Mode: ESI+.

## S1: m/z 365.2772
(307.2722,9999) C17H36N2NaO+ (loss of C2H2O2),(126.0528,8193) C4H9NNaO2+,(262.2143,6806) C15H29NNaO+ (loss of C4H9NO2),(365.2779,4521) precursor,(240.2324,3232) C15H30NO+ (loss of C4H8NNaO2),(243.0995,303)
Interpretation: [M+Na]+ of C19H38N2O3: Lauramidopropyl betaine, CCCCCCCCCCCC(=O)NCCC[N+](C)(C)CC(=O)[O-], or an isomer much like it. Estimated probability 0.94. Elutes at 1136 s.
Structure candidates for C19H38N2O3 [M+Na]+, most likely first: Lauramidopropyl betaine, CCCCCCCCCCCC(=O)NCCC[N+](C)(C)CC(=O)[O-] (0.94); not listed (0.06)

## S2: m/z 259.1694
(259.1693,9999) precursor,(241.1589,4846) C17H21O+ (loss of H2O),(199.1121,1481) C14H15O+ (loss of C3H8O),(157.1013,983) C12H13+ (loss of C5H10O2),(227.1070,831),(171.1170,769) C13H15+ (loss of C4H8O2),(175.0868,739),(213.1638,587) C16H21+ (loss of CH2O2),(199.1483,460) C15H19+ (loss of C2H4O2),(241.1955,428),
(143.0857,386) C11H11+ (loss of C6H12O2),(159.1171,341) C12H15+ (loss of C5H8O2),(181.1015,333) C14H13+ (loss of C3H10O2),(231.1747,301) C16H23O+ (loss of CO),(145.1014,249) C11H13+ (loss of C6H10O2),(201.1638,230) C15H21+ (loss of C2H2O2),(161.1325,222) C12H17+ (loss of C5H6O2),(208.1651,220),(185.1329,215) C14H17+ (loss of C3H6O2),(109.1014,200) C8H13+ (loss of C9H10O2),
(133.1013,192),(81.0700,190)
Interpretation: Composition C17H23O2+; not identified further. Estimated probability 0.98. Elutes at 1143 s.

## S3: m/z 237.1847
(237.1849,9999) precursor,(181.1225,8930) C11H17O2+ (loss of C4H8),(195.1173,5609),(135.1170,5136) C10H15+ (loss of C5H10O2),(121.1014,4917) C9H13+ (loss of C6H12O2),(219.1746,4868) C15H23O+ (loss of H2O),(181.1013,4738),(209.1325,4477),(109.1014,4405) C8H13+ (loss of C7H12O2),(95.0858,4321) C7H11+ (loss of C8H14O2),
(107.0857,4244) C8H11+ (loss of C7H14O2),(81.0701,3426) C6H9+ (loss of C9H16O2),(177.1638,3299) C13H21+ (loss of C2H4O2),(57.0702,3132) C4H9+ (loss of C11H16O2),(163.1485,3070) C12H19+ (loss of C3H6O2),(163.1120,2722) C11H15O+ (loss of C4H10O),(93.0700,2566) C7H9+ (loss of C8H16O2),(177.1278,2285) C12H17O+ (loss of C3H8O),(159.1169,2058) C12H15+ (loss of C3H10O2),(97.1015,1847) C7H13+ (loss of C8H12O2),
(194.1100,1766),(69.0700,1630) C5H9+ (loss of C10H16O2)
Interpretation: C15H25O2+; most likely C15H24O2 as [M+H]+. No structure assigned. Estimated probability 0.92. Elutes at 1146 s.

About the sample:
Instrument: Q Exactive HF
Setting: river, Luxembourg monitoring
Material: river surface water
Method: LC-HRMS Q Exactive HF, positive mode
Extract: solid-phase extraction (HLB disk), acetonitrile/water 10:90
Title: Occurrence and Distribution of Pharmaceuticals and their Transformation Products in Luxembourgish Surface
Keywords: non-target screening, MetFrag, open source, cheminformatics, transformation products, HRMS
